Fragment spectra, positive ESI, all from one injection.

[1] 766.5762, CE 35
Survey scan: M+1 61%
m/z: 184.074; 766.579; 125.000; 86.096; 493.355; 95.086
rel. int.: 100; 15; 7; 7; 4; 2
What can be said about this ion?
Level 3: PC O-36:5 | C44H80NO7P | [M+H]+. tR 419 s.
Annotated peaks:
766.579 = C44H81NO7P+ (precursor)
184.074 = C5H15NO4P+
125.000 = C2H6O4P+
86.096 = C5H12N+

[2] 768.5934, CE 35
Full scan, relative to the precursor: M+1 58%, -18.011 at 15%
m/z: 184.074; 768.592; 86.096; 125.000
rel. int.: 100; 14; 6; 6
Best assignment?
[M+H]+ of PC O-36:4, C44H82NO7P (rule-based lipid annotation). tR 427 s.
Annotated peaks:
768.592 = C44H83NO7P+ (precursor)
184.074 = C5H15NO4P+
125.000 = C2H6O4P+
86.096 = C5H12N+

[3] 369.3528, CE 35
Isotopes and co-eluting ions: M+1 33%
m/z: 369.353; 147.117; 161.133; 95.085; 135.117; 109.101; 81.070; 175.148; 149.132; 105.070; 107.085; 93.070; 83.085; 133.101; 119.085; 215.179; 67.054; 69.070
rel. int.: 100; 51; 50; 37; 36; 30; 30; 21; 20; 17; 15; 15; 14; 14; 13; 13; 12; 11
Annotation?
The ion is C27H45+. Class: Steroids and steroid derivatives. Confidence 1.00. tR 429 s.
Annotated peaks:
369.353 = C27H45+ (precursor)
215.179 = C16H23+
175.148 = C13H19+
161.133 = C12H17+
149.132 = C11H17+
147.117 = C11H15+
119.085 = C9H11+
109.101 = C8H13+
107.085 = C8H11+
105.070 = C8H9+
95.085 = C7H11+
93.070 = C7H9+
83.085 = C6H11+
81.070 = C6H9+
69.070 = C5H9+
67.054 = C5H7+

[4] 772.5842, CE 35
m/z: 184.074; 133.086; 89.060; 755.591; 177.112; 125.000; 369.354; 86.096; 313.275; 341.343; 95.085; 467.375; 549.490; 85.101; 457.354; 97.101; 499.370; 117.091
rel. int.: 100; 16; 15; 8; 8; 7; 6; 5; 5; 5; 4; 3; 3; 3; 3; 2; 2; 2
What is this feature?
Best ion formula, uncertain: C43H83NO8P+. tR 429 s.
Annotated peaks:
341.343 = C22H45O2+
313.275 = C19H37O3+
184.074 = C5H15NO4P+
125.000 = C2H6O4P+
86.096 = C5H12N+

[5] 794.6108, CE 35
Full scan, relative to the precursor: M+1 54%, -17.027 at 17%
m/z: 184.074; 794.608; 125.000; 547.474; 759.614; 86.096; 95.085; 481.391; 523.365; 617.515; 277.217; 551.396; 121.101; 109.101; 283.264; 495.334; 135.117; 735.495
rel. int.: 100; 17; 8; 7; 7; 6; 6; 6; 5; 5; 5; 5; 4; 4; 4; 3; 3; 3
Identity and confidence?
ether phosphatidylcholine; PC O-38:5; C46H84NO7P; [M+H]+. tR 431 s.
Annotated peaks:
794.608 = C46H85NO7P+ (precursor)
547.474 = C35H63O4+
277.217 = C18H29O2+
184.074 = C5H15NO4P+
125.000 = C2H6O4P+
109.101 = C8H13+
95.085 = C7H11+
86.096 = C5H12N+

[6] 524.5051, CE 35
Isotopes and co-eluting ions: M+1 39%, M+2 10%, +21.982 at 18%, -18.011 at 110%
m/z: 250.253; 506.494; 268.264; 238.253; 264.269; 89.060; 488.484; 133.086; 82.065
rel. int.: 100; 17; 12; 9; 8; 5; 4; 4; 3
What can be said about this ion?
C33H66NO3+; most likely C33H65NO3 as [M+H]+. No structure assigned. Confidence 0.96. tR 437 s.
Annotated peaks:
506.494 = C33H64NO2+ loss of H2O
488.484 = C33H62NO+ loss of 2 H2O
268.264 = C17H34NO+
264.269 = C18H34N+
250.253 = C17H32N+
238.253 = C16H32N+

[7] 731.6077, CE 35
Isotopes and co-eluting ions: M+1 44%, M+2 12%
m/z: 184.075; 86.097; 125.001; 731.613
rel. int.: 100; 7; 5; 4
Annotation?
The ion is C41H84N2O6P+. Confidence 1.00. tR 446 s.
Annotated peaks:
731.613 = C41H84N2O6P+ (precursor)
184.075 = C12H10NO+
125.001 = C2H6O4P+
86.097 = C5H12N+

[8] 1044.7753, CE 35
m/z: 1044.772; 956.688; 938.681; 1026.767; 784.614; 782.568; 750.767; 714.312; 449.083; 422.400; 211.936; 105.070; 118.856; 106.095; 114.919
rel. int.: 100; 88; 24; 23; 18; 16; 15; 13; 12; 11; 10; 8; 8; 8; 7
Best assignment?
Unassigned. tR 447 s.

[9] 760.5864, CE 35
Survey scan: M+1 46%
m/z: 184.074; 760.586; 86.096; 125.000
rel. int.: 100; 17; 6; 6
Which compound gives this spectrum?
C42H83NO8P+; most likely C42H82NO8P as [M+H]+. No structure assigned. Class: Glycerophospholipids. Confidence 0.94. tR 447 s.
Annotated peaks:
760.586 = C42H83NO8P+ (precursor)
184.074 = C5H15NO4P+
125.000 = C2H6O4P+
86.096 = C5H12N+

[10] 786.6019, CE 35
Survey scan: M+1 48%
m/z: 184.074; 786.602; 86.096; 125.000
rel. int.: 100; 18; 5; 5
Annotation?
The ion is C44H85NO8P+. Confidence 1.00. tR 450 s.
Annotated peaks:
786.602 = C44H85NO8P+ (precursor)
184.074 = C5H15NO4P+
125.000 = C2H6O4P+
86.096 = C5H12N+

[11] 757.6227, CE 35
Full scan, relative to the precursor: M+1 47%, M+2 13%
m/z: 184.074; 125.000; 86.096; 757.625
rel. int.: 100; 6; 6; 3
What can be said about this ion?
Lipid SM 38:2;O2 (C43H85N2O6P, [M+H]+); chains and positions are not fixed. Confidence 0.97. tR 453 s.
Annotated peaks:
757.625 = C43H86N2O6P+ (precursor)
184.074 = C5H15NO4P+
125.000 = C2H6O4P+
86.096 = C5H12N+

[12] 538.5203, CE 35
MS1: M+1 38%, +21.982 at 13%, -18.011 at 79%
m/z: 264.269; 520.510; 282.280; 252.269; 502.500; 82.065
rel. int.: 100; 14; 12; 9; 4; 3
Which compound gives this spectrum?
[M+H]+ of Cer 18:1;O2/16:0, C34H67NO3 (rule-based lipid annotation). tR 465 s.
Annotated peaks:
520.510 = C34H66NO2+ loss of H2O
282.280 = C18H36NO+
264.269 = C18H34N+
252.269 = C17H34N+

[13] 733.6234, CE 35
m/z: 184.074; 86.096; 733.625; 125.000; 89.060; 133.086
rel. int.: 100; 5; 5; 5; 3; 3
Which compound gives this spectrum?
C41H86N2O6P+; most likely C41H85N2O6P as [M+H]+. No structure assigned. Confidence 0.91. tR 465 s.
Annotated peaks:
733.625 = C41H86N2O6P+ (precursor)
184.074 = C5H15NO4P+
125.000 = C2H6O4P+
86.096 = C5H12N+

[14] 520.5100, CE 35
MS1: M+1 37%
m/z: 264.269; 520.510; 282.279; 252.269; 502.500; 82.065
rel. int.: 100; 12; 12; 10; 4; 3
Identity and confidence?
The ion is C34H66NO2+. Confidence 1.00. tR 467 s.
Annotated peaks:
520.510 = C34H66NO2+ (precursor)
502.500 = C34H64NO+ loss of H2O
282.279 = C18H36NO+
264.269 = C18H34N+
252.269 = C17H34N+

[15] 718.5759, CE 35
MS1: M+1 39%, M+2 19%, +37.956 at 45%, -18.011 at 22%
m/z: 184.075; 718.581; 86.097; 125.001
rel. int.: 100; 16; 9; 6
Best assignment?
C40H81NO7P+; most likely C40H80NO7P as [M+H]+. No structure assigned. Confidence 0.97. tR 471 s.
Annotated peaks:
718.581 = C40H81NO7P+ (precursor)
184.075 = C12H10NO+
86.097 = C5H12N+

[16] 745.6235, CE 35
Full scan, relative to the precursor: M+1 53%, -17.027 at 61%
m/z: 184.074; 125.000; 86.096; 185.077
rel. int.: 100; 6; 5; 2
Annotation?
Level 3: SM 37:1;O2 | C42H85N2O6P | [M+H]+. Only the total of carbons and double bonds is known. tR 474 s.
Annotated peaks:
184.074 = C5H15NO4P+
125.000 = C2H6O4P+
86.096 = C5H12N+

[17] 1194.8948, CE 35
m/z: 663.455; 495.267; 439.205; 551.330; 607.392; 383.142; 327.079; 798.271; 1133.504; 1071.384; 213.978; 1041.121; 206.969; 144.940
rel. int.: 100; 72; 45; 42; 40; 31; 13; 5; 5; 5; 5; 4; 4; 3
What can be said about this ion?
Unassigned. tR 477 s.

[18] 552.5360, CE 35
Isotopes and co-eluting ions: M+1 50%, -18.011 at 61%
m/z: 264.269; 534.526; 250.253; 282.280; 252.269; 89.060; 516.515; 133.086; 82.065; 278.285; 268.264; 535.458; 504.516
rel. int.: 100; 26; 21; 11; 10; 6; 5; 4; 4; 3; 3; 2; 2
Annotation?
Head-group and chain ions give ceramide: Cer 18:1;O2/17:0, C35H69NO3, [M+H]+. tR 492 s.
Annotated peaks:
534.526 = C35H68NO2+ loss of H2O
516.515 = C35H66NO+ loss of 2 H2O
282.280 = C18H36NO+
264.269 = C18H34N+
252.269 = C17H34N+
250.253 = C17H32N+

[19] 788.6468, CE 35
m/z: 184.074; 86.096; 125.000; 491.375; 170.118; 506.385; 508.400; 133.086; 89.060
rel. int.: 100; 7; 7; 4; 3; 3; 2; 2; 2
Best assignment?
Not annotated. tR 492 s.

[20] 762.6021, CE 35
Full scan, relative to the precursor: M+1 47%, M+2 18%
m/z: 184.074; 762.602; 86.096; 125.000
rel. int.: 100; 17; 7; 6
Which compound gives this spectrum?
Fragments are those of a phosphatidylcholine. Mass fits PC 34:0, C42H84NO8P, as [M+H]+. Only the total of carbons and double bonds is known. tR 493 s.
Annotated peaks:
762.602 = C42H85NO8P+ (precursor)
184.074 = C5H15NO4P+
125.000 = C2H6O4P+
86.096 = C5H12N+

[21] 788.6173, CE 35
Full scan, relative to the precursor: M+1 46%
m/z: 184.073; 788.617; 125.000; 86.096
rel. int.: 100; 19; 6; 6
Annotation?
Lipid PC 36:1 (C44H86NO8P, [M+H]+); chains and positions are not fixed. Confidence 0.95. tR 496 s.
Annotated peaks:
788.617 = C44H87NO8P+ (precursor)
184.073 = C5H15NO4P+
125.000 = C2H6O4P+
86.096 = C5H12N+

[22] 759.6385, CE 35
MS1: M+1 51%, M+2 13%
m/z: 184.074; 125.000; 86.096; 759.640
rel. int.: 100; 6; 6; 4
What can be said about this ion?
C43H88N2O6P+; most likely C43H87N2O6P as [M+H]+. No structure assigned. Confidence 0.97. tR 497 s.
Annotated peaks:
759.640 = C43H88N2O6P+ (precursor)
184.074 = C5H15NO4P+
125.000 = C2H6O4P+
86.096 = C5H12N+

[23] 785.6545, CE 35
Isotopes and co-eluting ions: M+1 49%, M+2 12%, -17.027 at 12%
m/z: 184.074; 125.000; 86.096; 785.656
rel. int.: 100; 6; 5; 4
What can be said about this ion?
Lipid SM 40:2;O2 (C45H89N2O6P, [M+H]+); chains and positions are not fixed. Confidence 0.97. tR 501 s.
Annotated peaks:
785.656 = C45H90N2O6P+ (precursor)
184.074 = C5H15NO4P+
125.000 = C2H6O4P+
86.096 = C5H12N+

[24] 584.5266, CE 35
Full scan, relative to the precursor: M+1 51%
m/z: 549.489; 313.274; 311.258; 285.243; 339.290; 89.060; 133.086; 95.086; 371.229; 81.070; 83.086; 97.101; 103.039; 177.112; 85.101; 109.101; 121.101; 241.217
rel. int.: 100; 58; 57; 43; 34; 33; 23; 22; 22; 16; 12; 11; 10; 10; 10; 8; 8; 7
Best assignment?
DG 32:1, C35H66O5, [M+NH4]+; diacylglycerol by its class-specific fragments. tR 506 s.
Annotated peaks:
549.489 = C35H65O4+ loss of H2O + NH3
339.290 = C21H39O3+
313.274 = C19H37O3+
311.258 = C19H35O3+
285.243 = C17H33O3+
241.217 = C15H29O2+
109.101 = C8H13+
103.039 = C4H7O3+
97.101 = C7H13+
95.086 = C7H11+
85.101 = C6H13+
83.086 = C6H11+
81.070 = C6H9+

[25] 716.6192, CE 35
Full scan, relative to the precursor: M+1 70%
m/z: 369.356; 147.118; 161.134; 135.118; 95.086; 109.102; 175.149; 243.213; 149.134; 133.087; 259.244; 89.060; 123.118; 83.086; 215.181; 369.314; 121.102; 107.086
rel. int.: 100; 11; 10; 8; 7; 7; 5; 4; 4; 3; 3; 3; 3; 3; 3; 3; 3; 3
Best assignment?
No confident match or formula. tR 510 s.

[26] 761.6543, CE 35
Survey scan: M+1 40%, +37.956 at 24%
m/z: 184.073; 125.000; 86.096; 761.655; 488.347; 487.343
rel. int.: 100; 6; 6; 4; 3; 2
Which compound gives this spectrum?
SM 38:0;O2, C43H89N2O6P, [M+H]+; sphingomyelin by its class-specific fragments. tR 515 s.
Annotated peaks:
761.655 = C43H90N2O6P+ (precursor)
184.073 = C5H15NO4P+
125.000 = C2H6O4P+
86.096 = C5H12N+

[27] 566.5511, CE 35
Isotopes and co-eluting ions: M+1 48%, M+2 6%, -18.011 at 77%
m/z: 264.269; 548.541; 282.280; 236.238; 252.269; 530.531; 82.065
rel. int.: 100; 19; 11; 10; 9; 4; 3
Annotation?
[M+H]+ of Cer 18:1;O2/18:0, C36H71NO3 (rule-based lipid annotation). tR 516 s.
Annotated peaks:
548.541 = C36H70NO2+ loss of H2O
530.531 = C36H68NO+ loss of 2 H2O
282.280 = C18H36NO+
264.269 = C18H34N+
252.269 = C17H34N+
236.238 = C16H30N+

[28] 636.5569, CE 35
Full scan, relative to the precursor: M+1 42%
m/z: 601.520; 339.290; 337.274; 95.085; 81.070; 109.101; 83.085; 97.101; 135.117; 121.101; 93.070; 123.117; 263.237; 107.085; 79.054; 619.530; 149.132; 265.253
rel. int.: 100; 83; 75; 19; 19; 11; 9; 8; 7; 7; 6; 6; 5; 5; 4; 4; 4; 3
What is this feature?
Head-group and chain ions give diacylglycerol: DG 18:1_18:2, C39H70O5, [M+NH4]+. tR 517 s.
Annotated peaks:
619.530 = C39H71O5+ loss of NH3
601.520 = C39H69O4+ loss of H2O + NH3
339.290 = C21H39O3+
337.274 = C21H37O3+
263.237 = C18H31O+
123.117 = C9H15+
109.101 = C8H13+
107.085 = C8H11+
97.101 = C7H13+
95.085 = C7H11+
93.070 = C7H9+
83.085 = C6H11+
81.070 = C6H9+
79.054 = C6H7+

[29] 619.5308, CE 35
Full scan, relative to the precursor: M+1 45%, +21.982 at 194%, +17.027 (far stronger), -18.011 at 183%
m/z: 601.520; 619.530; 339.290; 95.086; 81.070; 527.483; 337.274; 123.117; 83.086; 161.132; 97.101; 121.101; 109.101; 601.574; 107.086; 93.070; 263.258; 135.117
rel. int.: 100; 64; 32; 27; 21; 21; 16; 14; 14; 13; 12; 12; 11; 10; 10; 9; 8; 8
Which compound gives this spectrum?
The ion is C39H71O5+. Confidence 0.96. tR 517 s.
Annotated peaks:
619.530 = C39H71O5+ (precursor)
601.520 = C39H69O4+ loss of H2O
527.483 = C36H63O2+ loss of C3H8O3
339.290 = C21H39O3+
337.274 = C21H37O3+
161.132 = C12H17+
123.117 = C9H15+
109.101 = C8H13+
107.086 = C8H11+
97.101 = C7H13+
95.086 = C7H11+
93.070 = C7H9+
83.086 = C6H11+
81.070 = C6H9+

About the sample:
Source: Homo sapiens
Acquired on: Obitrap ID-X Tribrid
Study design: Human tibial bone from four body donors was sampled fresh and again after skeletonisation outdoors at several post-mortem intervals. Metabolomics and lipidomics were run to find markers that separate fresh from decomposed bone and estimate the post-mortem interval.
Material: tibial bone
Clinical group: deceased body donor
Decomposition stage: Fresh
Time: 2-10 days (fresh, pre-placement)
Method: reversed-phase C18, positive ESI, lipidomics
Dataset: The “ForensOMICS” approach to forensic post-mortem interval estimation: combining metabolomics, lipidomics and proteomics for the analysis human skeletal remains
